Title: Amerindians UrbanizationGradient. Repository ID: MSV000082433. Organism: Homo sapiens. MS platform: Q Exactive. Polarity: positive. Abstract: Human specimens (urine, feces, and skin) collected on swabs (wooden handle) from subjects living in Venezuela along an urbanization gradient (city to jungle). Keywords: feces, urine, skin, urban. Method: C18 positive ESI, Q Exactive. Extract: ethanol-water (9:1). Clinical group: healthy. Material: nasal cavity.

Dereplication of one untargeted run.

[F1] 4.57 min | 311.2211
57.0704 213 C4H9+ | 81.0701 253 C6H9+ | 83.0857 180 C6H11+ | 93.0700 197 C7H9+ | 95.0857 290 C7H11+ | 97.1013 179 C7H13+ | 99.0442 187 C5H7O2+ | 107.0856 210 C8H11+ | 109.1014 260 C8H13+ | 125.0962 232 | 127.1119 334 C8H15O+ | 155.1068 319 C9H15O2+ | 163.1121 191 C11H15O+ | 209.1175 999 C12H17O3+ | 237.1124 887 | 275.2002 323 C18H27O2+ (2 H2O lost) | 293.2109 539 C18H29O3+ (H2O lost) | 311.2202 301 C18H31O4+ (precursor)
Call: Ion formula C18H31O4+; adduct and structure open. Estimated probability 0.99.

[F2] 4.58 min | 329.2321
55.0548 221 C4H7+ | 57.0704 623 C4H9+ | 67.0546 243 C5H7+ | 81.0702 330 C6H9+ | 93.0700 999 C7H9+ | 95.0857 362 C7H11+ | 97.1013 225 C7H13+ | 99.0442 444 C5H7O2+ | 101.0599 338 C5H9O2+ | 109.1013 354 C8H13+ | 111.0442 337 C6H7O2+ | 111.0806 293 C7H11O+ | 127.1120 443 C8H15O+ | 129.0548 248 C6H9O3+ | 265.2162 232 C17H29O2+ (CH2O2 + H2O lost) | 275.2004 284 C18H27O2+ (3 H2O lost) | 293.2108 753 C18H29O3+ (2 H2O lost) | 311.2220 222 C18H31O4+ (H2O lost)
Call: C18H33O5+; most likely C18H32O5 as [M+H]+. No structure assigned. Estimated probability 0.89.

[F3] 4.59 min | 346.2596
67.0546 153 C5H7+ | 71.0860 189 C5H11+ | 81.0701 235 C6H9+ | 83.0858 138 C6H11+ | 93.0701 146 C7H9+ | 95.0857 268 C7H11+ | 99.0806 173 C6H11O+ | 107.0857 198 C8H11+ | 109.1014 289 C8H13+ | 121.1011 134 | 125.0962 226 | 135.1168 129 C10H15+ | 139.1119 202 C9H15O+ | 212.2375 351 C14H30N+ | 265.2161 529 C17H29O2+ (CH7NO3 lost) | 275.2005 209 C18H27O2+ (H9NO3 lost) | 293.2108 999 C18H29O3+ (2 H2O + NH3 lost) | 311.2212 681 C18H31O4+ (H2O + NH3 lost)
Call: Ion formula C18H36NO5+; adduct and structure open. Estimated probability 1.00.

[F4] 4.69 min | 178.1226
55.0185 8 | 58.0657 199 C3H8N+ | 59.0735 16 | 88.0216 14 | 91.0543 133 C7H7+ (C4H9NO lost) | 95.0855 7 | 105.0701 10 | 107.0856 7 | 119.0493 508 C8H7O+ (C3H9N lost) | 119.0859 9 | 120.0529 13 | 121.0284 9 | 121.1012 9 | 147.0443 24 | 149.0235 188 | 150.0267 30 | 161.0600 17 | 178.1228 999 C11H16NO+ (precursor)
Call: C11H16NO+; most likely C11H16NO as [M]+. No structure assigned. Estimated probability 0.90.
Ranked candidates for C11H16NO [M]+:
(2-formylphenyl)methyl-trimethylazanium, C[N+](C)(C)Cc1ccccc1C=O, p=0.30
(3-formylphenyl)methyl-trimethylazanium, C[N+](C)(C)Cc1cccc(C=O)c1, p=0.25
trimethyl(phenacyl)azanium, C[N+](C)(C)CC(=O)c1ccccc1, p=0.09
not listed, p=0.36

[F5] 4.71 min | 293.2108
69.0703 286 C5H9+ | 71.0859 622 C5H11+ | 81.0702 408 C6H9+ | 93.0701 316 C7H9+ | 95.0493 478 C6H7O+ | 95.0856 495 C7H11+ | 99.0442 332 C5H7O2+ | 99.0805 999 C6H11O+ | 107.0857 371 C8H11+ | 109.1013 326 C8H13+ | 121.1014 297 | 123.0807 386 | 149.0963 279 C10H13O+ | 151.1119 591 C10H15O+ | 193.1226 713 C12H17O2+ | 251.1640 257 C15H23O3+ (C3H6 lost) | 275.2001 502 C18H27O2+ (H2O lost) | 293.2105 797 C18H29O3+ (precursor)
Call: Ion formula C18H29O3+; adduct and structure open. Estimated probability 1.00.

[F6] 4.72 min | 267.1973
67.0547 386 C5H7+ | 69.0703 395 C5H9+ | 71.0859 763 C5H11+ | 81.0701 592 C6H9+ | 83.0857 379 C6H11+ | 85.0650 941 C5H9O+ | 93.0700 476 C7H9+ | 95.0856 627 C7H11+ | 99.0806 634 C6H11O+ | 107.0858 370 C8H11+ | 109.1012 461 C8H13+ | 133.1015 481 C10H13+ | 151.1121 850 C10H15O+ | 209.1171 447 | 225.1852 442 | 249.1478 528 | 249.1851 878 C16H25O2+ (H2O lost) | 267.1967 999 C16H27O3+ (precursor)
Call: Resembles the [M+H]+ spectrum of FA 18:3;O (m/z 295.2268); the precursor differs by -C2H4. Likely C16H26O3, observed as [M+H]+. Suggests C2H4 fewer (chain two carbons shorter). The scaffold is a hypothesis.

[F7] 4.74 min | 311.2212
57.0705 387 C4H9+ | 69.0703 375 C5H9+ | 71.0495 401 C4H7O+ | 71.0859 452 C5H11+ | 81.0701 656 C6H9+ | 93.0701 543 C7H9+ | 95.0856 814 C7H11+ | 99.0442 999 C5H7O2+ | 99.0807 388 C6H11O+ | 107.0857 593 C8H11+ | 109.1013 474 C8H13+ | 121.1014 382 | 123.0806 450 | 125.0964 485 | 127.1117 358 C8H15O+ | 155.1070 357 C9H15O2+ | 275.2000 484 C18H27O2+ (2 H2O lost) | 293.2107 633 C18H29O3+ (H2O lost)
Call: Ion formula C18H31O4+; adduct and structure open. Estimated probability 1.00.

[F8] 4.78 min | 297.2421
67.0546 494 C5H7+ | 69.0703 370 C5H9+ | 71.0859 364 C5H11+ | 81.0701 757 C6H9+ | 83.0858 297 C6H11+ | 93.0700 433 C7H9+ | 95.0856 999 C7H11+ | 99.0806 355 C6H11O+ | 107.0857 431 C8H11+ | 109.1013 759 C8H13+ | 121.1013 485 | 133.0649 616 C9H9O+ | 135.1169 350 C10H15+ | 151.1120 306 C10H15O+ | 163.1120 326 C11H15O+ | 167.1068 549 C10H15O2+ | 279.1959 356 | 279.2317 778 C18H31O2+ (H2O lost)
Call: Ion formula C18H33O3+; adduct and structure open. Estimated probability 1.00.

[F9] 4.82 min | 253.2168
55.0548 290 C4H7+ | 57.0704 457 C4H9+ | 67.0547 358 C5H7+ | 69.0703 693 C5H9+ | 81.0701 769 C6H9+ | 83.0857 579 C6H11+ | 93.0699 345 C7H9+ | 95.0856 999 C7H11+ | 97.1013 519 C7H13+ | 107.0857 337 C8H11+ | 109.1013 587 C8H13+ | 119.0856 361 C9H11+ | 121.1012 350 | 133.1012 507 C10H13+ | 135.1170 285 C10H15+ | 147.1172 321 | 217.1953 639 C16H25+ (2 H2O lost) | 235.2056 363 C16H27O+ (H2O lost)
Call: Ion formula C16H29O2+; adduct and structure open. Class: Fatty Acyls. Estimated probability 1.00.

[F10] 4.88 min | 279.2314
57.0704 324 C4H9+ | 67.0547 622 C5H7+ | 69.0703 257 C5H9+ | 71.0859 239 C5H11+ | 81.0701 969 C6H9+ | 93.0701 400 C7H9+ | 95.0857 999 C7H11+ | 107.0857 359 C8H11+ | 109.1013 477 C8H13+ | 119.0857 184 C9H11+ | 121.1013 327 | 123.1169 263 C9H15+ | 133.1013 182 C10H13+ | 135.1170 241 C10H15+ | 149.0965 176 C10H13O+ | 243.2106 173 C18H27+ (2 H2O lost) | 261.2208 223 C18H29O+ (H2O lost) | 279.2311 816 C18H31O2+ (precursor)
Call: Ion formula C18H31O2+; adduct and structure open. Estimated probability 1.00.

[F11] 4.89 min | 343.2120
67.0547 399 C5H7+ | 71.0859 551 C5H11+ | 81.0701 389 C6H9+ | 93.0700 346 C7H9+ | 95.0856 990 C7H11+ | 97.1013 371 C7H13+ | 99.0805 681 C6H11O+ | 107.0856 241 C8H11+ | 109.1013 999 C8H13+ | 119.0857 226 C9H11+ | 121.1013 335 | 125.0962 546 | 135.1169 252 C10H15+ | 137.0963 529 C9H13O+ | 155.1068 565 C9H15O2+ | 163.1120 325 C11H15O+ | 189.1123 821 C9H17O4+ | 227.1280 327 C12H19O4+
Call: Ion formula C18H31O6+; adduct and structure open. Estimated probability 0.96.

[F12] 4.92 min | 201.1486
57.0341 280 C3H5O+ | 57.0704 999 C4H9+ | 67.0546 104 C5H7+ | 69.0703 23 | 81.0701 73 C6H9+ | 85.0648 22 | 89.0599 141 | 95.0855 97 C7H11+ | 103.0754 61 C5H11O2+ (C6H10O lost) | 105.0700 24 | 109.1014 190 C8H13+ (C3H8O3 lost) | 119.0857 44 C9H11+ (C2H10O3 lost) | 127.1119 378 C8H15O+ (C3H6O2 lost) | 137.0964 53 C9H13O+ (C2H8O2 lost) | 145.1010 68 | 145.1226 201 C8H17O2+ (C3H4O lost) | 159.1170 45 | 201.1485 597 C11H21O3+ (precursor)
Call: Ion formula C11H21O3+; adduct and structure open. Estimated probability 1.00.
